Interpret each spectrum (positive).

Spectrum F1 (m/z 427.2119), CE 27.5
{122.0365 | 7 / 131.0492 | 10 (C9H7O+) / 137.0599 | 100 (C8H9O2+) / 151.0391 | 12 (C8H7O3+) / 151.0756 | 17 (C9H11O2+) / 163.0756 | 17 (C10H11O2+) / 165.0551 | 9 (C9H9O3+) / 175.0754 | 11 (C11H11O2+) / 187.0758 | 7 (C12H11O2+) / 189.0917 | 8 (C12H13O2+) / 205.1222 | 8 (C13H17O2+) / 255.1382 | 9 (C17H19O2+) / 283.0962 | 8 / 323.1279 | 10 (C20H19O4+) / 338.1520 | 15 (C21H22O4+•) / 391.1904 | 12 (C25H27O4+) / 409.2014 | 35 (C25H29O5+) / 427.2116 | 22 (C25H31O6+ (precursor))}
Identity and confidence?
The ion is C25H31O6+. Estimated probability 1.00.

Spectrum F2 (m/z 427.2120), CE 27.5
{69.0709 | 10 (C5H9+) / 131.0496 | 10 (C9H7O+) / 137.0599 | 100 (C8H9O2+) / 151.0395 | 11 (C8H7O3+) / 151.0755 | 15 (C9H11O2+) / 163.0756 | 12 (C10H11O2+) / 165.0553 | 9 (C9H9O3+) / 175.0760 | 15 (C11H11O2+) / 187.0758 | 18 (C12H11O2+) / 270.0891 | 12 (C16H14O4+•) / 283.0964 | 16 (C17H15O4+) / 291.1020 | 12 / 323.1283 | 22 (C20H19O4+) / 324.3265 | 12 / 338.1517 | 28 (C21H22O4+•) / 391.1901 | 11 (C25H27O4+) / 409.2014 | 33 (C25H29O5+) / 427.2115 | 23 (C25H31O6+ (precursor))}
What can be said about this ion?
The ion is C25H31O6+. Estimated probability 1.00.

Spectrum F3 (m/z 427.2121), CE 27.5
{69.0706 | 10 (C5H9+) / 91.0549 | 9 (C7H7+) / 93.0706 | 9 (C7H9+) / 129.0701 | 11 (C10H9+) / 137.0600 | 100 (C8H9O2+) / 157.0649 | 8 (C11H9O+) / 174.0678 | 8 / 175.0756 | 52 (C11H11O2+) / 187.0756 | 77 (C12H11O2+) / 189.0914 | 20 (C12H13O2+) / 217.0858 | 19 (C13H13O3+) / 255.1382 | 8 (C17H19O2+) / 263.1068 | 9 (C18H15O2+) / 279.1014 | 10 (C18H15O3+) / 291.1006 | 14 / 311.1288 | 17 (C19H19O4+) / 323.1285 | 25 (C20H19O4+) / 341.1393 | 21 (C20H21O5+)}
Identity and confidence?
Best ion formula, uncertain: C25H31O6+. Estimated probability 0.83.

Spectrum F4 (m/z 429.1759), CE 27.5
{69.0343 | 20 (C4H5O+) / 81.0343 | 23 (C5H5O+) / 85.0292 | 46 (C4H5O2+) / 87.0084 | 17 (C3H3O3+) / 93.0705 | 8 (C7H9+) / 95.0498 | 18 (C6H7O+) / 97.0291 | 14 (C5H5O2+) / 99.0446 | 9 (C5H7O2+) / 105.0188 | 13 (C3H5O4+) / 105.0704 | 8 (C8H9+) / 107.0861 | 9 (C8H11+) / 109.0290 | 21 (C6H5O2+) / 121.1016 | 11 (C9H13+) / 127.0393 | 37 (C6H7O3+) / 145.0498 | 15 (C6H9O4+) / 145.1013 | 15 (C11H13+) / 159.0291 | 14 (C6H7O5+) / 163.1120 | 100 (C11H15O+)}
Annotation?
C20H29O10+; most likely C20H28O10 as [M+H]+. No structure assigned. Estimated probability 0.93.

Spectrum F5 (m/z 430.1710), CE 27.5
{69.0344 | 4 (C4H5O+) / 84.0815 | 4 (C5H10N+) / 85.0291 | 7 (C4H5O2+) / 88.0399 | 4 (C3H6NO2+) / 97.0288 | 4 / 119.0496 | 3 / 128.0709 | 4 / 153.0547 | 17 (C8H9O3+) / 167.0705 | 5 (C9H11O3+) / 175.0756 | 3 / 177.0548 | 11 (C10H9O3+) / 191.0703 | 5 (C11H11O3+) / 193.0862 | 5 (C11H13O3+) / 219.0656 | 4 (C12H11O4+) / 222.1125 | 7 (C12H16NO3+) / 237.0759 | 8 (C12H13O5+) / 268.1181 | 100 (C13H18NO5+) / 430.1713 | 18 (C19H28NO10+ (precursor))}
Identity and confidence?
The ion is C19H28NO10+. Estimated probability 0.99.

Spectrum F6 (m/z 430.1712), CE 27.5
{53.0395 | 7 (C4H5+) / 57.0343 | 6 (C3H5O+) / 59.0501 | 72 (C3H7O+) / 69.0344 | 32 (C4H5O+) / 81.0342 | 23 (C5H5O+) / 85.0292 | 63 (C4H5O2+) / 87.0448 | 100 (C4H7O2+) / 97.0290 | 85 (C5H5O2+) / 99.0448 | 11 (C5H7O2+) / 105.0552 | 87 (C4H9O3+) / 109.0290 | 23 (C6H5O2+) / 119.0495 | 9 (C8H7O+) / 127.0393 | 58 (C6H7O3+) / 145.0498 | 53 (C6H9O4+) / 147.0443 | 58 (C9H7O2+) / 164.0709 | 8 (C9H10NO2+) / 231.0866 | 42 (C10H15O6+) / 249.0972 | 35 (C10H17O7+)}
Annotation?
C19H28NO10+; most likely C19H24O10 as [M+NH4]+. No structure assigned. Estimated probability 1.00.

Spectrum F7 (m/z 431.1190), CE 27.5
{81.0343 | 2 / 109.0654 | 2 / 137.0599 | 14 (C8H9O2+) / 141.0548 | 9 (C7H9O3+) / 165.0549 | 27 (C9H9O3+) / 183.0654 | 100 (C9H11O4+)}
Annotation?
The ion is C18H23O12+. Estimated probability 0.99.

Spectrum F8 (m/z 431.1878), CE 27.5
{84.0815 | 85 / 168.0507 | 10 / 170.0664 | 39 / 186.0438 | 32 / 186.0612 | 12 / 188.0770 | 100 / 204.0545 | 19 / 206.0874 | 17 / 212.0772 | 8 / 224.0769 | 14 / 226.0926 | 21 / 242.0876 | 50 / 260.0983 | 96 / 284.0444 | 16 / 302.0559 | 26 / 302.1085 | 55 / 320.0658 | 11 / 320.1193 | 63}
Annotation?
No annotation.

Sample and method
Organism listed for the study: Zanthoxylum armatum
Mass spectrometer: Q Exactive
Study: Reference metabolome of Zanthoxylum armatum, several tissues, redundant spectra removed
